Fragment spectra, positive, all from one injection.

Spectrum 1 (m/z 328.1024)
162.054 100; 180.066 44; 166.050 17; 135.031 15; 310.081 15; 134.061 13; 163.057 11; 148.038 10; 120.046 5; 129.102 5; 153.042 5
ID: C14H18NO8+; most likely C14H17NO8 as [M+H]+. No structure assigned. Confidence 0.92. Observed at 3.5 min.
Peak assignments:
  m/z 135.031 C7H5NO2+•
  m/z 148.038 C8H6NO2+
  m/z 162.054 C9H8NO2+
  m/z 166.050 C8H8NO3+
  m/z 180.066 C9H10NO3+

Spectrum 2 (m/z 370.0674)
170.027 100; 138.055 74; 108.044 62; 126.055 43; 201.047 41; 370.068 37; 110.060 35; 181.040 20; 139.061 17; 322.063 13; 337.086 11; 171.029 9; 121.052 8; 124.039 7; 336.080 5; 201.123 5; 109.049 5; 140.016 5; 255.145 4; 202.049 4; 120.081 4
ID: C15H14F2N3O4S+; most likely C15H13F2N3O4S as [M+H]+. No structure assigned. Class: Benzimidazoles. Confidence 0.95. Observed at 3.5 min.
Peak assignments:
  m/z 139.061 C7H9NO2+•
  m/z 322.063 C14H10F2N3O4+ (loss of CH4S)
  m/z 336.080 C15H12F2N3O4+ (loss of H2S)
  m/z 337.086 C15H13F2N3O4+•
  m/z 370.068 C15H14F2N3O4S+ precursor
Ranked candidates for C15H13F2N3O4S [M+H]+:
  COc1c(CS(=O)c2nc3ccc(OC(F)F)cc3[nH]2)[nH]ccc1=O (30%)
  COc1c(CSc2nc3cc(O)c(OC(F)F)cc3[nH]2)[nH]ccc1=O (in silico) (3%)
  none of these (67%)

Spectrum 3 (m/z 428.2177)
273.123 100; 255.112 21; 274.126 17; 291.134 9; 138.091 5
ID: The ion is C23H30N3O5+. Confidence 0.97. Observed at 3.6 min.
Peak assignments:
  m/z 138.091 C8H12NO+
  m/z 255.112 C15H15N2O2+
  m/z 273.123 C15H17N2O3+
  m/z 291.134 C15H19N2O4+

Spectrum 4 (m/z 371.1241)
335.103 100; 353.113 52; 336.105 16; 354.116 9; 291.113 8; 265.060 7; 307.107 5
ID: The ion is C19H19N2O6+. Confidence 0.95. Observed at 3.8 min.
Peak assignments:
  m/z 265.060 C15H9N2O3+
  m/z 291.113 C18H15N2O2+ (loss of CH4O4)
  m/z 307.107 C18H15N2O3+ (loss of CH2O2 + H2O)
  m/z 335.103 C19H15N2O4+ (loss of 2 H2O)
  m/z 353.113 C19H17N2O5+ (loss of H2O)

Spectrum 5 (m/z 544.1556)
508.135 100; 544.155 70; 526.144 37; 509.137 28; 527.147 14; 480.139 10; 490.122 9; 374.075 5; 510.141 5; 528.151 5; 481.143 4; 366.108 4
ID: Ion C24H21F3N7O5+; neutral C24H20F3N7O5, RDBE 17; structure open. Observed at 3.9 min.
Peak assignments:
  m/z 490.122 C24H15F3N7O2+ (loss of 3 H2O)
  m/z 508.135 C24H17F3N7O3+ (loss of 2 H2O)
  m/z 526.144 C24H19F3N7O4+ (loss of H2O)
  m/z 544.155 C24H21F3N7O5+ precursor

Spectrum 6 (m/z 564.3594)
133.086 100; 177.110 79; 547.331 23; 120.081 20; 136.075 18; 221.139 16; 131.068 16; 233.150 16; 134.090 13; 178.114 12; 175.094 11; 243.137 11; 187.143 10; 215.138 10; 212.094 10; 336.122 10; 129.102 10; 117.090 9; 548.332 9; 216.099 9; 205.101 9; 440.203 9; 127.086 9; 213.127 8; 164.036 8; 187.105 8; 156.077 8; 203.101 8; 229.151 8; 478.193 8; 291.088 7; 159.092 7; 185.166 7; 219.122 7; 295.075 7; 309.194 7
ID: The ion is C24H54NO13+. Confidence 0.94. Observed at 3.9 min.
Peak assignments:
  m/z 117.090 C6H13O2+
  m/z 133.086 C6H13O3+
  m/z 175.094 C8H15O4+
  m/z 205.101 C16H13+
  m/z 213.127 C15H17O+
  m/z 219.122 C10H19O5+
  m/z 221.139 C10H21O5+
  m/z 243.137 C16H19O2+
  m/z 547.331 C24H51O13+ (loss of NH3)

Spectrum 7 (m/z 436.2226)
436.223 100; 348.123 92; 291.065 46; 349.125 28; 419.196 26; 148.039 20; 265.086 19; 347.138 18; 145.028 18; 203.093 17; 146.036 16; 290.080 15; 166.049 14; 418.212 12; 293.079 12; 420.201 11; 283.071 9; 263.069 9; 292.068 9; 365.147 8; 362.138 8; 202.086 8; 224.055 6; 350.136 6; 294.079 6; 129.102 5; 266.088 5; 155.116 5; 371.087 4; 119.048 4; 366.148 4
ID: C25H30N3O4+; most likely C25H29N3O4 as [M+H]+. No structure assigned. Confidence 0.96. Observed at 4.0 min.
Peak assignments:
  m/z 119.048 C8H7O+
  m/z 129.102 C6H13N2O+
  m/z 145.028 C9H5O2+
  m/z 146.036 C9H6O2+•
  m/z 148.039 C8H6NO2+
  m/z 166.049 C8H8NO3+
  m/z 202.086 C12H12NO2+
  m/z 203.093 C12H13NO2+•
  m/z 263.069 C17H11O3+
  m/z 265.086 C17H13O3+
  m/z 283.071 C15H11N2O4+
  m/z 290.080 C18H12NO3+
  m/z 291.065 C18H11O4+
  m/z 293.079 C18H13O4+
  m/z 347.138 C21H19N2O3+ (loss of C4H11NO)
  m/z 348.123 C21H18NO4+ (loss of C4H12N2)
  m/z 350.136 C21H20NO4+ (loss of C4H10N2)
  m/z 362.138 C22H20NO4+ (loss of C3H10N2)
  m/z 365.147 C21H21N2O4+ (loss of C4H9N)
  m/z 418.212 C25H28N3O3+ (loss of H2O)
  m/z 419.196 C25H27N2O4+ (loss of NH3)
  m/z 436.223 C25H30N3O4+ precursor
Ranked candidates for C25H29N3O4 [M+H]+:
  Cadabicine, O=C1C=Cc2ccc(O)c(c2)Oc2ccc(cc2)C=CC(=O)NCCCNCCCCN1 (28%)
  O=C1C=Cc2ccc(cc2)Oc2cc(ccc2O)C=CC(=O)NCCCNCCCCN1 (in silico) (8%)
  none of these (64%)

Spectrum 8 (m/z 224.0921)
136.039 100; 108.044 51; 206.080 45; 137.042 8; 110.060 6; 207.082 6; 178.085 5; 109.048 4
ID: Level 3: related to the [M+H]+ ion of N-Acetyl Mesalazine, CC(=O)Nc1ccc(O)c(C(=O)O)c1, with +C2H4 (+28.0313 Da). So [M+H]+ of C11H13NO4. Treat the relationship as a lead only. Observed at 4.0 min.
Peak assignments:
  m/z 108.044 C6H6NO+
  m/z 136.039 C7H6NO2+ (loss of C4H8O2)
  m/z 178.085 C10H12NO2+ (loss of CH2O2)
  m/z 206.080 C11H12NO3+ (loss of H2O)

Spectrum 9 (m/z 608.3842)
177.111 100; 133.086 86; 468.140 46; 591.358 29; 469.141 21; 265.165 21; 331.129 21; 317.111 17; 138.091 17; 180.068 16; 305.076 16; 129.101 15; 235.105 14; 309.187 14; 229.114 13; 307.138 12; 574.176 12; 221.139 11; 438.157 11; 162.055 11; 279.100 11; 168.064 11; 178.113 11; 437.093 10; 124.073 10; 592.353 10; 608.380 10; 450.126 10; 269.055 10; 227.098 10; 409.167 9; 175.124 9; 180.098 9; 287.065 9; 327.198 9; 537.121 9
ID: HO-PEG13-OH, OCCOCCOCCOCCOCCOCCOCCOCCOCCOCCOCCOCCOCCO; C26H54O14, [M+NH4]+. No standard was run. Class: Organooxygen compounds. Confidence 1.00. Observed at 4.1 min.
Peak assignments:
  m/z 133.086 C6H13O3+ from *CCOCCOCCO
  m/z 162.055 C9H8NO2+
  m/z 168.064 C8H10NO3+
  m/z 177.111 C8H17O4+ from *CCOCCOCCOCCO
  m/z 221.139 C10H21O5+ from *CCOCCOCCOCCOCCO
  m/z 265.165 C12H25O6+ from *CCOCCOCCOCCOCCOCCO
  m/z 279.100 C18H15O3+
  m/z 307.138 C13H23O8+
  m/z 317.111 C13H19NO8+•
  m/z 327.198 C14H31O8+ from *OCCOCCOCCOCCOCCOCCOCCO
  m/z 591.358 C26H55O14+ (loss of NH3)
  m/z 592.353 C25H54NO14+ (loss of CH4)
  m/z 608.380 C26H58NO14+ precursor
Ranked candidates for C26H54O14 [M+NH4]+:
  HO-PEG13-OH, OCCOCCOCCOCCOCCOCCOCCOCCOCCOCCOCCOCCOCCO (100%)
  none of these (0%)

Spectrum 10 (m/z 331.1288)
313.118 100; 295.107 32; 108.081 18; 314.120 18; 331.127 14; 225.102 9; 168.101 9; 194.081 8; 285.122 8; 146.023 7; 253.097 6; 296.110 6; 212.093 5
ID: C17H19N2O5+; most likely C17H18N2O5 as [M+H]+. No structure assigned. Confidence 0.96. Observed at 4.1 min.
Peak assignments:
  m/z 108.081 C7H10N+
  m/z 168.101 C9H14NO2+
  m/z 194.081 C10H12NO3+
  m/z 225.102 C14H13N2O+
  m/z 253.097 C15H13N2O2+ (loss of C2H6O3)
  m/z 285.122 C16H17N2O3+ (loss of CH2O2)
  m/z 295.107 C17H15N2O3+ (loss of 2 H2O)
  m/z 313.118 C17H17N2O4+ (loss of H2O)
  m/z 331.127 C17H19N2O5+ precursor

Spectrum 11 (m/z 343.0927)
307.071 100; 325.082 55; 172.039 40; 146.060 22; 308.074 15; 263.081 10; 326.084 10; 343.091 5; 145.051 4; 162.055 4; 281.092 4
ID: C17H15N2O6+; most likely C17H14N2O6 as [M+H]+. No structure assigned. Confidence 0.93. Observed at 4.1 min.
Peak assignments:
  m/z 146.060 C9H8NO+
  m/z 162.055 C9H8NO2+
  m/z 172.039 C10H6NO2+
  m/z 263.081 C16H11N2O2+ (loss of CH4O4)
  m/z 281.092 C16H13N2O3+ (loss of CH2O3)
  m/z 307.071 C17H11N2O4+ (loss of 2 H2O)
  m/z 325.082 C17H13N2O5+ (loss of H2O)
  m/z 343.091 C17H15N2O6+ precursor

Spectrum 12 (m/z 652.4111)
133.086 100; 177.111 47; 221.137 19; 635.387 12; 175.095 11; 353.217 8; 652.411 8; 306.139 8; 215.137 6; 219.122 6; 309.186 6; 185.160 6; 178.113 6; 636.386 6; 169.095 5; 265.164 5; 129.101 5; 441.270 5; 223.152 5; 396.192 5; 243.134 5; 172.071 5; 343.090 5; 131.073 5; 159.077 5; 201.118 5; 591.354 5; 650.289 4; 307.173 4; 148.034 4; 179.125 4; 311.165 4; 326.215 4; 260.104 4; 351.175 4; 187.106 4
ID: C28H62NO15+; most likely C28H58O15 as [M+NH4]+. No structure assigned. Class: Organooxygen compounds. Confidence 0.93. Observed at 4.2 min.
Peak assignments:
  m/z 133.086 C6H13O3+
  m/z 175.095 C8H15O4+
  m/z 177.111 C8H17O4+
  m/z 219.122 C10H19O5+
  m/z 221.137 C10H21O5+
  m/z 223.152 C10H23O5+
  m/z 265.164 C12H25O6+
  m/z 307.173 C14H27O7+
  m/z 326.215 C14H32NO7+
  m/z 353.217 C16H33O8+
  m/z 591.354 C26H55O14+ (loss of C2H7NO)
  m/z 652.411 C28H62NO15+ precursor
Ranked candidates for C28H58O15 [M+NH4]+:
  HO-PEG14-OH, OCCOCCOCCOCCOCCOCCOCCOCCOCCOCCOCCOCCOCCOCCO (30%)
  none of these (70%)

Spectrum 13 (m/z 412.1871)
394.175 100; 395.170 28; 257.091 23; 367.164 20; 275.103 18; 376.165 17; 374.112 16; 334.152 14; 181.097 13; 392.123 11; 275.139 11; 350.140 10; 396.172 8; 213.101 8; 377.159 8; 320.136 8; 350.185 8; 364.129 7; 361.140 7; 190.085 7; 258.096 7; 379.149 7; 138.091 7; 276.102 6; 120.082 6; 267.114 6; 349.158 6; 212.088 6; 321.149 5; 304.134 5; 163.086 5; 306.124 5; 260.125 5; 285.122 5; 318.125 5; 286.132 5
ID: The ion is C22H26N3O5+. Confidence 0.94. Observed at 4.2 min.
Peak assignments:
  m/z 138.091 C8H12NO+
  m/z 163.086 C9H11N2O+
  m/z 181.097 C9H13N2O2+
  m/z 190.085 C11H12NO2+
  m/z 213.101 C13H13N2O+
  m/z 257.091 C14H13N2O3+
  m/z 267.114 C21H15+
  m/z 275.103 C14H15N2O4+
  m/z 275.139 C15H19N2O3+
  m/z 276.102 C18H14NO2+
  m/z 285.122 C16H17N2O3+
  m/z 286.132 C19H16N3+
  m/z 304.134 C20H18NO2+
  m/z 321.149 C21H21O3+ (loss of CH5N3O2)
  m/z 334.152 C20H20N3O2+ (loss of C2H6O3)
  m/z 350.185 C21H24N3O2+ (loss of CH2O3)
  m/z 364.129 C20H18N3O4+ (loss of C2H8O)
  m/z 367.164 C21H23N2O4+ (loss of CH3NO)
  m/z 376.165 C22H22N3O3+ (loss of 2 H2O)
  m/z 394.175 C22H24N3O4+ (loss of H2O)

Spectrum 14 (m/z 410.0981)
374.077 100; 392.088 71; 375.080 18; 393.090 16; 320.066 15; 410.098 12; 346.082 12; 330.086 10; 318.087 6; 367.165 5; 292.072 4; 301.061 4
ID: C20H16N3O7+; most likely C20H15N3O7 as [M+H]+. No structure assigned. Confidence 0.97. Observed at 4.3 min.
Peak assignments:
  m/z 318.087 C18H12N3O3+ (loss of C2H4O4)
  m/z 320.066 C17H10N3O4+ (loss of C3H6O3)
  m/z 330.086 C19H12N3O3+ (loss of CH4O4)
  m/z 346.082 C19H12N3O4+ (loss of CH2O2 + H2O)
  m/z 374.077 C20H12N3O5+ (loss of 2 H2O)
  m/z 392.088 C20H14N3O6+ (loss of H2O)
  m/z 410.098 C20H16N3O7+ precursor

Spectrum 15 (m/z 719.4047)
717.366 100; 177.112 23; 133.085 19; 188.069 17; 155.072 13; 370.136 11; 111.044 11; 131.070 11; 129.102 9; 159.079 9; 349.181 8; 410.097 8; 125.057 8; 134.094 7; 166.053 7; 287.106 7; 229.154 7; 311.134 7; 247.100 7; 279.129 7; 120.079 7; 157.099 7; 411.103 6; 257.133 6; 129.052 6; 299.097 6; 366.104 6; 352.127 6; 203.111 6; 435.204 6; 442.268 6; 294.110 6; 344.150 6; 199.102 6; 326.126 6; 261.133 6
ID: Unassigned. Observed at 4.3 min.

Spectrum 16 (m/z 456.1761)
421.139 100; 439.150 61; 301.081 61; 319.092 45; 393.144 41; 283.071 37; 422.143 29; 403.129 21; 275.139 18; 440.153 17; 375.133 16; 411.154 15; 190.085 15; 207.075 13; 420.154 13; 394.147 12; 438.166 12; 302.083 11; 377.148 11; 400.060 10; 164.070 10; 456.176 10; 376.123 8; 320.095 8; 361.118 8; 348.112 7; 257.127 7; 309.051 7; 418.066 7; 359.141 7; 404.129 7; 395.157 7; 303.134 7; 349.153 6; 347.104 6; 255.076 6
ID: The ion is C23H26N3O7+. Confidence 0.99. Observed at 4.3 min.
Peak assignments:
  m/z 164.070 C9H10NO2+
  m/z 190.085 C11H12NO2+
  m/z 207.075 C10H11N2O3+
  m/z 255.076 C14H11N2O3+
  m/z 257.127 C15H17N2O2+
  m/z 275.139 C15H19N2O3+
  m/z 283.071 C15H11N2O4+
  m/z 301.081 C15H13N2O5+
  m/z 303.134 C16H19N2O4+
  m/z 319.092 C15H15N2O6+
  m/z 349.153 C21H21N2O3+
  m/z 361.118 C21H17N2O4+ (loss of C2H9NO3)
  m/z 375.133 C22H19N2O4+ (loss of CH7NO3)
  m/z 377.148 C22H21N2O4+ (loss of CH5NO3)
  m/z 393.144 C22H21N2O5+ (loss of CH5NO2)
  m/z 395.157 C22H23N2O5+ (loss of CH3NO2)
  m/z 403.129 C23H19N2O5+ (loss of 2 H2O + NH3)
  m/z 411.154 C22H23N2O6+ (loss of CH3NO)
  m/z 420.154 C23H22N3O5+ (loss of 2 H2O)
  m/z 421.139 C23H21N2O6+ (loss of H2O + NH3)
  m/z 438.166 C23H24N3O6+ (loss of H2O)
  m/z 439.150 C23H23N2O7+ (loss of NH3)
  m/z 456.176 C23H26N3O7+ precursor
Ranked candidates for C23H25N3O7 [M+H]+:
  CN(C)c1ccc(O)c2c(O)c3c(cc12)CC1C(N(C)C)C(=O)C(C(N)=O)=C(O)C1(O)C3=O (11%)
  NC(=O)C1=C(O)C2(O)C(=O)C3=C(O)c4c(O)ccc(N5CCCC5)c4CC3CC2C(N)C1=O (7%)
  none of these (82%)

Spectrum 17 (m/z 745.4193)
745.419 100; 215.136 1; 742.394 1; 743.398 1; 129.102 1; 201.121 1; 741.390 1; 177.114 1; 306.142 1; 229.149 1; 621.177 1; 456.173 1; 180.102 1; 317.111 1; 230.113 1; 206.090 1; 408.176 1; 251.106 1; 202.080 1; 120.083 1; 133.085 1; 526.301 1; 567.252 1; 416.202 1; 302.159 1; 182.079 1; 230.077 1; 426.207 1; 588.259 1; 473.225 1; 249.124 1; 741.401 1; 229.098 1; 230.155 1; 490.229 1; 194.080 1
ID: Not annotated. Observed at 4.4 min.

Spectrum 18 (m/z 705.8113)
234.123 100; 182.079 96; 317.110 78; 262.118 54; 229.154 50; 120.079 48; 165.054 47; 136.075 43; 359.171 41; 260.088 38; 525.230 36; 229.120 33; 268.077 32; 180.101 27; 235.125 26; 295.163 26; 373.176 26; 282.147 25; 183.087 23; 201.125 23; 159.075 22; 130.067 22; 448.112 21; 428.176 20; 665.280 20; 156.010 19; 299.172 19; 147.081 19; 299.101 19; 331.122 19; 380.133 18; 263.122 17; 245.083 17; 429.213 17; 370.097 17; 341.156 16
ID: Unknown. Observed at 4.5 min.

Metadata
Listed for the study as a whole: Homo sapiens, Rattus norvegicus
Mass spectrometer: maXis
Preparation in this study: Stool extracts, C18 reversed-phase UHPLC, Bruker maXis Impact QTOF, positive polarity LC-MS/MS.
Material: stool
Method: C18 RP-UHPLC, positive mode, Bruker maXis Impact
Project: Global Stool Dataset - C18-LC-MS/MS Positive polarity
